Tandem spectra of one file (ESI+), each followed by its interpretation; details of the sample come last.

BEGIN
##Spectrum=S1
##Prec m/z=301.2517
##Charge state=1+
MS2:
81.0706 = 10 C6H9+;
83.0861 = 6 C6H11+;
95.0862 = 11 C7H11+;
107.0859 = 9 C8H11+ loss of C13H22O;
109.1016 = 10 C8H13+ loss of C13H20O;
121.1014 = 11 C9H13+ loss of C12H20O;
133.1016 = 9 C10H13+ loss of C11H20O;
135.1171 = 16 C10H15+ loss of C11H18O;
145.1015 = 8 C11H13+ loss of C10H20O;
147.1170 = 19 C11H15+ loss of C10H18O;
149.1327 = 12 C11H17+ loss of C10H16O;
159.1174 = 10 C12H15+ loss of C9H18O;
161.1326 = 14 C12H17+ loss of C9H16O;
163.1483 = 6 C12H19+ loss of C9H14O;
173.1328 = 16 C13H17+ loss of C8H16O;
175.1484 = 7 C13H19+ loss of C8H14O;
187.1482 = 9 C14H19+ loss of C7H14O;
201.1638 = 14 C15H21+ loss of C6H12O;
227.1800 = 7 C17H23+ loss of C4H10O;
255.2103 = 7;
283.2422 = 100 C21H31+ loss of H2O;
301.2524 = 52 C21H33O+ precursor
END
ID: The ion is C21H33O+. RT = 581 s

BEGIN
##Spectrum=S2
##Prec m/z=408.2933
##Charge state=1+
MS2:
79.0549 = 12 C6H7+;
81.0706 = 100 C6H9+;
83.0861 = 6 C6H11+;
93.0704 = 25 C7H9+;
95.0861 = 59 C7H11+;
105.0704 = 8 C8H9+;
107.0861 = 38 C8H11+;
108.0449 = 5 C6H6NO+;
109.1016 = 52 C8H13+;
119.0163 = 15 C4H7O2S+;
119.0860 = 7 C9H11+;
121.1016 = 54 C9H13+;
123.1172 = 24 C9H15+;
133.1012 = 5 C10H13+;
135.1171 = 31 C10H15+;
136.0428 = 96 C4H10NO2S+;
137.1327 = 16 C10H17+;
147.1165 = 8 C11H15+;
149.1325 = 38 C11H17+;
163.1492 = 9 C12H19+;
341.2184 = 5;
408.2982 = 10 C24H42NO2S+ precursor
END
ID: C24H42NO2S+; most likely C24H41NO2S as [M+H]+. No structure assigned. Class: Prenol lipids. RT = 586 s.
Structure candidates for C24H41NO2S [M+H]+, most likely first: COC(=O)C(N)CSCC=C(C)CCC=C(C)CCC=C(C)CCC=C(C)C (0.37) | COC(=O)C(CS)NCC=C(C)CCC=C(C)CCC=C(C)CCC=C(C)C (0.04) | COC(=O)C(N)CSC(C=C(C)CCC=C(C)C)CC=C(C)CCC=C(C)C (0.03) | something else (0.56)

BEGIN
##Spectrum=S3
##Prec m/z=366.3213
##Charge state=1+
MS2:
83.0863 = 1;
85.1019 = 18 C6H13+;
89.0604 = 100;
97.1018 = 2;
99.1177 = 2;
107.0709 = 7 C4H11O3+;
126.0552 = 1;
133.0862 = 41;
138.0553 = 2;
144.0661 = 2;
151.0968 = 5 C6H15O4+;
155.1799 = 2;
177.1124 = 10;
186.0764 = 3;
195.1230 = 43 C8H19O5+ loss of C11H25N;
199.2067 = 1;
204.0870 = 2;
243.2321 = 3;
349.2952 = 42 C19H41O5+ loss of NH3
END
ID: C19H44NO5+; most likely C19H40O5 as [M+NH4]+. No structure assigned. RT = 588 s.
Structure candidates for C19H40O5 [M+NH4]+, most likely first: 2-[2-[2-(2-undecoxyethoxy)ethoxy]ethoxy]ethanol, CCCCCCCCCCCOCCOCCOCCOCCO (0.49) | something else (0.51)

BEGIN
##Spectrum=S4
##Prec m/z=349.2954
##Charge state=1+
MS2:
83.0861 = 2;
85.1019 = 16 C6H13+;
87.0447 = 1;
89.0604 = 100;
97.1019 = 2;
99.1174 = 1;
107.0710 = 6 C4H11O3+;
133.0863 = 28;
151.0967 = 5 C6H15O4+ loss of C13H26O;
177.1124 = 6;
195.1229 = 17 C8H19O5+ loss of C11H22;
201.0854 = 1;
349.2927 = 4 C19H41O5+ precursor
END
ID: The ion is C19H41O5+. May be an in-source fragment of S3. RT = 589 s

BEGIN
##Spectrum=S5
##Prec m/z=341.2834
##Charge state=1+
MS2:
81.0706 = 9 C6H9+;
85.0655 = 9 C5H9O+;
95.0863 = 11 C7H11+;
107.0863 = 7 C8H11+;
109.1017 = 11 C8H13+;
121.1015 = 9 C9H13+;
133.1014 = 7 C10H13+;
135.1171 = 13 C10H15+;
147.1169 = 9 C11H15+ loss of C13H22O;
149.1326 = 10 C11H17+ loss of C13H20O;
159.1169 = 11 C12H15+ loss of C12H22O;
161.1325 = 8 C12H17+ loss of C12H20O;
173.1330 = 6 C13H17+ loss of C11H20O;
175.1484 = 8 C13H19+ loss of C11H18O;
187.1482 = 9 C14H19+ loss of C10H18O;
189.1640 = 7 C14H21+ loss of C10H16O;
213.1641 = 20 C16H21+ loss of C8H16O;
227.1797 = 15 C17H23+ loss of C7H14O;
241.1943 = 8;
267.2110 = 7 C20H27+ loss of C4H10O;
323.2737 = 100 C24H35+ loss of H2O;
341.2849 = 66 C24H37O+ precursor
END
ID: The ion is C24H37O+. Class: Steroids and steroid derivatives. RT = 591 s

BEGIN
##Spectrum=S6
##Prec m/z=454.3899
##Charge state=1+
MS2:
81.0705 = 3;
83.0861 = 2;
85.0291 = 100 C4H5O2+;
95.0746 = 2;
95.0862 = 3;
97.1020 = 2;
99.8806 = 1;
121.1020 = 2;
144.1024 = 2;
264.2687 = 2;
318.2094 = 25;
395.3144 = 2;
413.2679 = 6;
451.8819 = 2;
454.3899 = 74 C27H52NO4+ precursor
END
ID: [M+H]+ of CAR 20:1, C27H51NO4 (rule-based lipid annotation). Double-bond position and branching are not determined. RT = 616 s

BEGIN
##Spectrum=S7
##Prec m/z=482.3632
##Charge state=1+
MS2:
81.0706 = 4 C6H9+;
93.0704 = 2;
95.0861 = 4 C7H11+;
107.0860 = 3;
109.1015 = 5 C8H13+;
119.0858 = 2;
121.1015 = 2;
123.1170 = 3;
127.1120 = 2;
128.0625 = 2;
133.1014 = 2;
135.1170 = 5 C10H15+;
143.0856 = 5 C11H11+;
149.1327 = 2;
153.1277 = 3;
171.0806 = 100 C12H11O+;
173.1326 = 2;
197.0962 = 4;
211.1119 = 26 C15H15O+;
225.1279 = 5 C16H17O+;
279.1744 = 3;
447.3278 = 2
END
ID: Tentative composition C31H48NO3+. RT = 619 s

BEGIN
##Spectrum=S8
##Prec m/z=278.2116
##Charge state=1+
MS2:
107.0735 = 1;
122.0969 = 1;
151.0630 = 23 C8H9NO2+•;
166.0866 = 69 C9H12NO2+ loss of C8H16;
278.2119 = 100 C17H28NO2+ precursor
END
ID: Best structure, with high confidence: 2-Ethylhexyl 4-(dimethylamino)benzoate, CCCCC(CC)COC(=O)c1ccc(N(C)C)cc1 (C17H27NO2, [M+H]+). RT = 625 s.
Structure candidates for C17H27NO2 [M+H]+, most likely first: 2-Ethylhexyl 4-(dimethylamino)benzoate, CCCCC(CC)COC(=O)c1ccc(N(C)C)cc1 (0.93) | something else (0.07)

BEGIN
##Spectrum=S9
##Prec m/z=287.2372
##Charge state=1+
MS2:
85.1019 = 7 C6H13+;
91.0550 = 6 C7H7+ loss of C13H24O;
105.0704 = 27 C8H9+ loss of C12H22O;
117.0704 = 14 C9H9+ loss of C11H22O;
121.1019 = 5 C9H13+ loss of C11H18O;
129.0704 = 5 C10H9+ loss of C10H22O;
131.0859 = 24 C10H11+ loss of C10H20O;
133.1013 = 6 C10H13+ loss of C10H18O;
145.1012 = 10 C11H13+ loss of C9H18O;
147.1171 = 5 C11H15+ loss of C9H16O;
157.1016 = 12 C12H13+ loss of C8H18O;
161.0967 = 8 C11H13O+ loss of C9H18;
171.1169 = 11 C13H15+ loss of C7H16O;
175.1122 = 7 C12H15O+ loss of C8H16;
185.1327 = 7 C14H17+ loss of C6H14O;
187.1482 = 5 C14H19+ loss of C6H12O;
199.1483 = 7 C15H19+ loss of C5H12O;
203.1793 = 11 C15H23+ loss of C5H8O;
213.1631 = 6;
243.2112 = 11 C18H27+ loss of C2H4O;
269.2267 = 48 C20H29+ loss of H2O;
287.2372 = 100 C20H31O+ precursor
END
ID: The ion is C20H31O+. RT = 625 s

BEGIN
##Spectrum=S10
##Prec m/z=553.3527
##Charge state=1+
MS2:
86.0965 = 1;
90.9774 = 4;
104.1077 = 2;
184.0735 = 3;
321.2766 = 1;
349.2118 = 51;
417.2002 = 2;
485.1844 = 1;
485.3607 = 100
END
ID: Not annotated. RT = 628 s

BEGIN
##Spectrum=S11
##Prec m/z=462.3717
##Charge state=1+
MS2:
81.0706 = 4;
90.9775 = 2;
95.0862 = 3;
109.1017 = 4 C8H13+;
121.0648 = 2;
123.1172 = 2;
136.0886 = 4;
137.0965 = 2;
149.0966 = 3;
164.0835 = 39;
165.0913 = 100;
166.0947 = 8;
167.0704 = 3;
168.0741 = 2;
177.0912 = 3;
189.0922 = 2;
203.1069 = 7;
205.1226 = 15;
388.2974 = 67 C21H43NO3P+ loss of C4H10O;
426.3497 = 82;
444.3608 = 38 C25H51NO3P+ loss of H2O;
462.3716 = 4 C25H53NO4P+ precursor
END
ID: Precursor ion composition C25H53NO4P+; no structure assigned. RT = 631 s

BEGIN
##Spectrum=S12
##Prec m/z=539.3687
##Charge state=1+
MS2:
81.0704 = 1;
83.0863 = 2;
84.9348 = 1;
90.9772 = 3;
109.1019 = 2;
121.1008 = 1;
123.1172 = 1;
239.1056 = 1;
373.3134 = 1;
401.8773 = 1;
471.2390 = 1;
471.3813 = 100;
493.3637 = 12 C28H49N2O5+ loss of CH2O2;
539.3724 = 28 C29H51N2O7+ precursor
END
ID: Ion C29H51N2O7+; neutral C29H50N2O7, RDBE 6; structure open. RT = 640 s

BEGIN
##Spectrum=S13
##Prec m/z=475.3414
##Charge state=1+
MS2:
81.0706 = 83 C6H9+;
83.0862 = 66 C6H11+;
93.0705 = 35 C7H9+;
95.0862 = 100 C7H11+;
97.1018 = 62 C7H13+;
107.0862 = 32 C8H11+;
109.1016 = 80 C8H13+;
111.1172 = 31 C8H15+;
121.1015 = 33 C9H13+;
123.1172 = 55 C9H15+;
135.1170 = 41 C10H15+;
137.0600 = 52 C8H9O2+;
139.0755 = 46 C8H11O2+;
149.1327 = 31 C11H17+;
165.0913 = 86 C10H13O2+;
167.0705 = 39 C9H11O3+;
203.1069 = 40 C13H15O2+;
205.1227 = 30 C13H17O2+;
411.3265 = 40 C28H43O2+ loss of CH2O2 + H2O;
429.3371 = 40 C28H45O3+ loss of CH2O2;
439.3202 = 54 C29H43O3+ loss of 2 H2O;
457.3312 = 47 C29H45O4+ loss of H2O
END
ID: Tentative composition C29H47O5+. RT = 643 s

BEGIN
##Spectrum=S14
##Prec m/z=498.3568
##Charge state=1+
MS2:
77.0681 = 5;
107.0497 = 100 C7H7O+;
123.1539 = 4;
163.1120 = 59 C11H15O+;
191.1072 = 18 C12H15O2+;
218.1536 = 29 C14H20NO+;
219.1749 = 41 C15H23O+;
229.0867 = 22 C14H13O3+;
247.1697 = 48 C16H23O2+;
252.0654 = 5;
285.1487 = 70 C18H21O3+;
313.1448 = 6 C19H21O4+ loss of C12H27N;
341.2107 = 20 C22H29O3+ loss of C9H19NO;
343.1740 = 5;
364.1898 = 15;
369.2060 = 15 C23H29O4+ loss of C8H19N;
425.2679 = 6;
429.8056 = 5;
483.3624 = 16
END
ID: The ion is C31H48NO4+. RT = 649 s

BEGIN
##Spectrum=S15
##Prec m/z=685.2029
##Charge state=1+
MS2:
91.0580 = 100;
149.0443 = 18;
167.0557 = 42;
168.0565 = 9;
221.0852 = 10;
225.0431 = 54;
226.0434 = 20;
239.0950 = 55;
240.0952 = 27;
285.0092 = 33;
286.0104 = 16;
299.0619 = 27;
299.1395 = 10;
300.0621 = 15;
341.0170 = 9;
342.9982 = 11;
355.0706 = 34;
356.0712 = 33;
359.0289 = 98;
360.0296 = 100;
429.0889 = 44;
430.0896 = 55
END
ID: Unassigned. RT = 654 s

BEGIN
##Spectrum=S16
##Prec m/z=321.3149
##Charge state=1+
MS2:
79.9643 = 5;
81.0706 = 33 C6H9+;
83.0862 = 39 C6H11+;
95.0861 = 42 C7H11+;
97.1018 = 40 C7H13+;
104.9067 = 5;
108.8674 = 5;
109.1022 = 22 C8H13+;
111.1177 = 13 C8H15+;
121.1021 = 13 C9H13+;
123.1175 = 14 C9H15+ loss of C13H26O;
125.1335 = 6 C9H17+ loss of C13H24O;
135.1177 = 17 C10H15+ loss of C12H26O;
137.1324 = 7 C10H17+ loss of C12H24O;
149.1327 = 13 C11H17+ loss of C11H24O;
174.0168 = 5;
184.8900 = 19;
294.1448 = 5;
303.3049 = 27 C22H39+ loss of H2O;
321.3158 = 100 C22H41O+ precursor
END
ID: The ion is C22H41O+. May be an in-source fragment. RT = 671 s

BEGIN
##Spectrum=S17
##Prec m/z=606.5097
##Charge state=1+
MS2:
81.0706 = 88 C6H9+;
83.0862 = 30 C6H11+;
93.0705 = 40 C7H9+;
95.0862 = 100 C7H11+;
97.1018 = 24 C7H13+;
105.0705 = 34 C8H9+;
107.0860 = 33 C8H11+;
109.1017 = 61 C8H13+;
119.0858 = 41 C9H11+;
121.1017 = 36 C9H13+;
123.1175 = 38 C9H15+;
125.0964 = 26 C8H13O+;
131.0859 = 29 C10H11+;
133.1014 = 31 C10H13+;
135.1175 = 33 C10H15+;
173.1328 = 24 C13H17+;
389.3418 = 54 C26H45O2+;
402.3031 = 25;
403.3578 = 24 C27H47O2+;
475.3773 = 22;
489.3923 = 23;
571.4720 = 75 C37H63O4+ loss of H2O + NH3
END
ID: C37H68NO5+; most likely C37H64O5 as [M+NH4]+. No structure assigned. RT = 679 s

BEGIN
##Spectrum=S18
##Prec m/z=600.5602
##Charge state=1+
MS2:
79.0549 = 5 C6H7+;
81.0708 = 8 C6H9+;
83.0865 = 6 C6H11+;
93.0706 = 3;
95.0862 = 8 C7H11+;
97.1017 = 6 C7H13+;
109.1019 = 5 C8H13+;
121.1019 = 6 C9H13+;
123.1175 = 3;
135.1169 = 7 C10H15+;
252.2686 = 5 C17H34N+;
264.2690 = 42 C18H34N+;
265.2537 = 12 C18H33O+;
282.2796 = 62 C18H36NO+;
298.6796 = 3;
300.2897 = 38 C18H38NO2+;
318.3003 = 9 C18H40NO3+;
412.7712 = 4;
539.6771 = 3;
546.5262 = 16 C36H68NO2+ loss of 3 H2O;
564.5359 = 100 C36H70NO3+ loss of 2 H2O;
582.5461 = 45 C36H72NO4+ loss of H2O
END
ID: C36H74NO5+; most likely C36H73NO5 as [M+H]+. No structure assigned. RT = 682 s

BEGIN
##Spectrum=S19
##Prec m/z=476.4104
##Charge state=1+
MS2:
81.0704 = 4;
83.0862 = 5 C6H11+;
85.1018 = 7 C6H13+;
95.0862 = 6 C7H11+;
111.1172 = 3;
151.0756 = 17 C9H11O2+;
165.0550 = 7 C9H9O3+;
165.0911 = 8 C10H13O2+;
167.0705 = 95 C9H11O3+;
177.0913 = 7 C11H13O2+;
179.0707 = 5 C10H11O3+;
181.0858 = 6 C10H13O3+;
189.0914 = 6 C12H13O2+;
193.0863 = 10 C11H13O3+;
203.1068 = 6 C13H15O2+;
207.1018 = 15 C12H15O3+;
217.1219 = 5;
221.1176 = 8 C13H17O3+;
235.1344 = 4;
403.3562 = 4;
413.3418 = 7 C28H45O2+ loss of C2H9NO;
431.3525 = 100 C28H47O3+ loss of C2H7N
END
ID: Level 4: C30H53NO3 | [M+H]+. RT = 700 s

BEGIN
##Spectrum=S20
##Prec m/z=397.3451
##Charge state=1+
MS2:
81.0704 = 8 C6H9+;
83.0498 = 8 C5H7O+;
83.0862 = 11 C6H11+;
95.0861 = 8 C7H11+;
97.0653 = 81 C6H9O+;
97.1017 = 29 C7H13+;
109.0653 = 70 C7H9O+;
109.1015 = 8 C8H13+;
121.1015 = 9 C9H13+;
123.0812 = 7 C8H11O+;
123.1170 = 9 C9H15+;
133.1014 = 6 C10H13+;
135.1171 = 5 C10H15+;
137.1328 = 5 C10H17+;
147.1165 = 7 C11H15+;
159.1173 = 5 C12H15+;
161.1331 = 7 C12H17+;
163.1484 = 7 C12H19+;
177.1284 = 8 C12H17O+;
299.2375 = 8 C21H31O+ loss of C7H14;
379.3143 = 6;
397.3458 = 100 C28H45O+ precursor
END
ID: C28H45O+; most likely C28H44O as [M+H]+. No structure assigned. Class: Steroids and steroid derivatives. RT = 710 s.
Structure candidates for C28H44O [M+H]+, most likely first: Ergosta-4,24(28)-dien-3-one, C=C(CCC(C)C1CCC2C3CCC4=CC(=O)CCC4(C)C3CCC12C)C(C)C (0.30) | CCC(C=CCC1CCC2C3CCC4=CC(=O)CCC4(C)C3CCC12C)C(C)C (0.04) | something else (0.66)

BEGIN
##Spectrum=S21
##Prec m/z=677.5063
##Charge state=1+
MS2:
91.9241 = 3;
110.0217 = 1 C3H5NNaO2+;
128.0323 = 6 C3H7NNaO3+;
129.9232 = 1;
200.9523 = 2;
348.2523 = 2 C19H35NNaO3+;
397.2730 = 2;
417.2751 = 4 C22H38N2NaO4+;
435.2829 = 13 C22H40N2NaO5+;
435.3354 = 1;
452.1038 = 1;
502.2659 = 1;
544.4749 = 1 C35H62NO3+ loss of C2H8NNaO4;
572.4642 = 1 C34H63NNaO4+ loss of C3H7NO3;
590.4772 = 14;
609.5112 = 7 C37H69O6+ loss of HN2NaO;
615.5049 = 1;
659.4997 = 4 C37H68N2NaO6+ loss of H2O;
677.5090 = 100 C37H70N2NaO7+ precursor
END
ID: C37H70N2NaO7+; most likely C37H70N2O7 as [M+Na]+. No structure assigned. RT = 722 s.
Structure candidates for C37H70N2O7 [M+Na]+, most likely first: CC(C)CCCCCCCCCCCC(=O)OC(CCCCCCCCCCCC(C)C)CC(=O)NCC(=O)NC(CO)C(=O)O (0.50) | NAGlySer 15:0/17:0, CCCCCCCCCCCCCCC(=O)OC(CCCCCCCC)CCCCCCCC(=O)NCC(=O)NC(CO)C(=O)O (0.11) | CCCC(C)CCCCCCCCCC(CC(=O)NCC(=O)NC(CO)C(=O)O)OC(=O)CCCCCCCCCCCC(C)C (0.04) | something else (0.35)

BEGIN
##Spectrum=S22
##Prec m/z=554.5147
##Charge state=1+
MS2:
79.0550 = 1;
81.0706 = 2;
82.0658 = 3;
83.0862 = 2;
93.0704 = 2;
95.0862 = 2;
97.1019 = 2;
109.1014 = 1;
121.1017 = 2;
135.1171 = 1;
250.2533 = 2;
252.2688 = 18 C17H34N+;
254.2490 = 1;
264.2688 = 100 C18H34N+;
268.2646 = 1;
282.2793 = 11 C18H36NO+;
506.4897 = 2;
518.4947 = 6 C34H64NO2+ loss of 2 H2O;
536.5049 = 9 C34H66NO3+ loss of H2O;
554.5167 = 2 C34H68NO4+ precursor
END
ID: The ion is C34H68NO4+. RT = 729 s

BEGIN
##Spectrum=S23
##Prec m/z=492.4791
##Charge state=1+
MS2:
79.0543 = 2;
81.0705 = 3;
82.0658 = 9 C5H8N+;
85.1019 = 2;
95.0861 = 5 C7H11+;
96.0814 = 2;
107.0862 = 2;
121.1015 = 3;
173.8562 = 2;
224.2376 = 8 C15H30N+;
236.2375 = 100 C16H30N+;
236.2729 = 2;
238.2521 = 3;
250.2531 = 19 C17H32N+;
252.2686 = 7 C17H34N+;
254.2482 = 12 C16H32NO+;
264.2401 = 3;
264.2688 = 82 C18H34N+;
268.2648 = 3;
282.2790 = 8 C18H36NO+;
290.1479 = 2;
492.4798 = 7 C32H62NO2+ precursor
END
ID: [M+H-H2O]+ of Cer 32:1;O2, C32H63NO3 (rule-based lipid annotation). Only the total of carbons and double bonds is known. RT = 730 s

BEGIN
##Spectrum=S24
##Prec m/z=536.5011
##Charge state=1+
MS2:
81.0702 = 4 C6H9+;
82.0660 = 7 C5H8N+;
90.9773 = 5;
93.0705 = 3;
95.0860 = 3;
121.1015 = 3;
158.9642 = 5;
164.0837 = 3;
165.0910 = 6 C10H13O2+;
224.2380 = 5 C15H30N+;
226.9516 = 4;
236.2375 = 58 C16H30N+;
250.2536 = 3;
252.2691 = 10 C17H34N+;
254.2469 = 6;
262.2533 = 23 C18H32N+;
264.2688 = 100 C18H34N+;
280.2637 = 3;
282.2798 = 11 C18H36NO+;
430.3811 = 14;
500.4826 = 3;
518.4941 = 8 C34H64NO2+ loss of H2O
END
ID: [M+H]+ of Cer 34:2;O2, C34H65NO3 (rule-based lipid annotation). RT = 732 s

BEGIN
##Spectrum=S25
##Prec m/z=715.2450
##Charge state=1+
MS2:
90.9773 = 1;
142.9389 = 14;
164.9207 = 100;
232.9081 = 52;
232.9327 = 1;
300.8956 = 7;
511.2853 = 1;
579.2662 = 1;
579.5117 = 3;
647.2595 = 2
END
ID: Unassigned. RT = 759 s

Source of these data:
Organism: Mus musculus
Mass spectrometer: Q Exactive
Health: healthy
Time: day 82
Material: feces
Treatment: iron-deficient diet
Extract: methanol-water (4:1)
Method: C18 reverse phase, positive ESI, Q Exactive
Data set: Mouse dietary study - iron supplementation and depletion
